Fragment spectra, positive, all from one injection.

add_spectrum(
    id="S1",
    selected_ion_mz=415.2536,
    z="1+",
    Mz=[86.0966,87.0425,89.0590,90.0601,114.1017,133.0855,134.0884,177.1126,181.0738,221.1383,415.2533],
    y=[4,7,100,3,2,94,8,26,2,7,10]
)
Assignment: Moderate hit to Nonaethylene glycol, OCCOCCOCCOCCOCCOCCOCCOCCOCCO; C18H38O10 as [M+H]+. The formula is firmer than the structure. RT 147 s.
Peak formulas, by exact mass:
- 89.0590 C4H9O2+
- 133.0855 C6H13O3+
- 177.1126 C8H17O4+
- 221.1383 C10H21O5+
- 415.2533 C18H39O10+ precursor

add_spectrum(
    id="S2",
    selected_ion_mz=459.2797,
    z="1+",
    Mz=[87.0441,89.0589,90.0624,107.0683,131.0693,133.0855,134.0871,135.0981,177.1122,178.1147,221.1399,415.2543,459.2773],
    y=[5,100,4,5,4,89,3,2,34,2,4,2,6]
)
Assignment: Formula C20H42O11, ion [M+H]+. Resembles decaethylene glycol (OCCOCCOCCOCCOCCOCCOCCOCCOCCOCCO) but not peak for peak; possibly an isomer. RT 150 s.
Peak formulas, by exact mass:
- 87.0441 C4H7O2+
- 89.0589 C4H9O2+
- 131.0693 C6H11O3+
- 133.0855 C6H13O3+
- 177.1122 C8H17O4+
- 415.2543 C18H39O10+
- 459.2773 C20H43O11+ precursor

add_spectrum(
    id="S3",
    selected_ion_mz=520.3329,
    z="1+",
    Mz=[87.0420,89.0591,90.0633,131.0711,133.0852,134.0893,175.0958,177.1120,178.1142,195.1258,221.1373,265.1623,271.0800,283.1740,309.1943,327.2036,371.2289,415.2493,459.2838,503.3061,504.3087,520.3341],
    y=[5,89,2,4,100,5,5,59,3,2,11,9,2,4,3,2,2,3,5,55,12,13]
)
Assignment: Formula C22H46O12, ion [M+NH4]+. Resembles undecaethylene glycol (O(CCOCCO)CCOCCOCCOCCOCCOCCOCCOCCOCCO) but not peak for peak; possibly an isomer. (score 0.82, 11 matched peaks). RT 152 s.
Peak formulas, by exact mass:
- 89.0591 C4H9O2+
- 133.0852 C6H13O3+
- 175.0958 C8H15O4+
- 177.1120 C8H17O4+
- 221.1373 C10H21O5+
- 503.3061 C22H47O12+
- 520.3341 C22H50NO12+ precursor

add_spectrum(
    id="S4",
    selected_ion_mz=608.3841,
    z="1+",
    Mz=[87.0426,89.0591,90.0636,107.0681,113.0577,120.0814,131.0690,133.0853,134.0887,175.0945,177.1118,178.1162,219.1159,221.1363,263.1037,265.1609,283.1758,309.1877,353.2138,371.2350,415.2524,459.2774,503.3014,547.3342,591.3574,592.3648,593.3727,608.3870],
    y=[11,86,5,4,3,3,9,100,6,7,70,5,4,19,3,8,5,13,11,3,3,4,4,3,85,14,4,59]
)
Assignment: Formula C26H54O14, ion [M+NH4]+. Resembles HO-PEG13-OH (OCCOCCOCCOCCOCCOCCOCCOCCOCCOCCOCCOCCOCCO) but not peak for peak; possibly an isomer. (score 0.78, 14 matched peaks). RT 156 s.
Peak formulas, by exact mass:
- 87.0426 C4H7O2+
- 89.0591 C4H9O2+
- 133.0853 C6H13O3+
- 177.1118 C8H17O4+
- 219.1159 C17H15+
- 221.1363 C10H21O5+
- 608.3870 C26H58NO14+ precursor

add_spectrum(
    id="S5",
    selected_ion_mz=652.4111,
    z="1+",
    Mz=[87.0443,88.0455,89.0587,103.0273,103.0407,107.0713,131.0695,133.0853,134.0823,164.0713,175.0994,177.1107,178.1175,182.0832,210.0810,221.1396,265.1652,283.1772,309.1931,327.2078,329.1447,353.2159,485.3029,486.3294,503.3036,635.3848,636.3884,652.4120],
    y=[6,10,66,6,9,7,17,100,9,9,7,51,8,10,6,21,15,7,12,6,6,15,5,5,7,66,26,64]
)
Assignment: The ion is C28H62NO15+. Confidence 1.00. RT 158 s.
Peak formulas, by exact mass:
- 87.0443 C4H7O2+
- 89.0587 C4H9O2+
- 131.0695 C6H11O3+
- 133.0853 C6H13O3+
- 177.1107 C8H17O4+
- 221.1396 C13H19NO2+•
- 265.1652 C12H25O6+
- 309.1931 C17H27NO4+•
- 327.2078 C25H27+
- 329.1447 C12H25O10+
- 353.2159 C16H33O8+
- 503.3036 C22H47O12+
- 635.3848 C28H59O15+
- 652.4120 C28H62NO15+ precursor

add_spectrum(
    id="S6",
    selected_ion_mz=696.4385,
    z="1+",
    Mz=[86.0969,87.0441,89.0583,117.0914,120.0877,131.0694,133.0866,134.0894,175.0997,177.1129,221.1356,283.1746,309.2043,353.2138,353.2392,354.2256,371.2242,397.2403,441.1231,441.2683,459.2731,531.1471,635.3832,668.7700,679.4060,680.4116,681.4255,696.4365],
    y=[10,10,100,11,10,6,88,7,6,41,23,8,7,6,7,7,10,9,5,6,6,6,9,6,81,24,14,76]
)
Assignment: The ion is C30H66NO16+. Confidence 0.99. RT 159 s.
Peak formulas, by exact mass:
- 87.0441 C4H7O2+
- 89.0583 C4H9O2+
- 117.0914 C6H13O2+
- 131.0694 C6H11O3+
- 177.1129 C11H15NO+•
- 283.1746 C12H27O7+
- 309.2043 C18H29O4+
- 353.2138 C16H33O8+
- 354.2256 C19H32NO5+
- 371.2242 C16H35O9+
- 635.3832 C28H59O15+
- 679.4060 C30H63O16+
- 696.4365 C30H66NO16+ precursor

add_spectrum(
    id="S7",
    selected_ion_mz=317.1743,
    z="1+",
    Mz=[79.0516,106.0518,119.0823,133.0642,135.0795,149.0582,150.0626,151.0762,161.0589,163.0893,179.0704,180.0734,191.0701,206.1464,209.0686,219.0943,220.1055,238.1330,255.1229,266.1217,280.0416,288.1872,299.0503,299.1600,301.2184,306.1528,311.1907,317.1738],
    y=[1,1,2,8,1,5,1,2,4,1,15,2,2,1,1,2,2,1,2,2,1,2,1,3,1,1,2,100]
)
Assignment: The ion is C19H25O4+. Confidence 0.91. RT 227 s.
Structure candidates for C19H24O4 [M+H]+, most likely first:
- CCCc1cc2c(c(O)c1C(=O)O)C1C=CCCC1C(C)(C)O2 15%
- C=C(C)C1CC(C)=CC1c1c(O)cc(CCCC(=O)O)cc1O 6%
- C=C(C)C1CC(C)=CC1c1c(O)cc(CCC)c(C(=O)O)c1O 4%
- none of these 75%
Peak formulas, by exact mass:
- 133.0642 C9H9O+
- 135.0795 C9H11O+
- 149.0582 C9H9O2+
- 161.0589 C10H9O2+
- 179.0704 C10H11O3+
- 191.0701 C11H11O3+
- 317.1738 C19H25O4+ precursor

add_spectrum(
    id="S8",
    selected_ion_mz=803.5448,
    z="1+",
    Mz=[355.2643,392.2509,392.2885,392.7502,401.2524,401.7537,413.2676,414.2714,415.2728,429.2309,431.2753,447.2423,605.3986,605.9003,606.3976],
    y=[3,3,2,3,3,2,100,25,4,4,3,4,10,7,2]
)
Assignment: The ion is C48H76NaO8+. Confidence 1.00. RT 235 s.
Peak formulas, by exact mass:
- 413.2676 C26H37O4+

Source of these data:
Organism or sample type: Homo sapiens
Acquired on: maXis
Run details: clinical group: healthy; material: feces; method: reverse phase C18, ESI positive, maXis II; extract: methanol-water (1:1)
Dataset: twin study
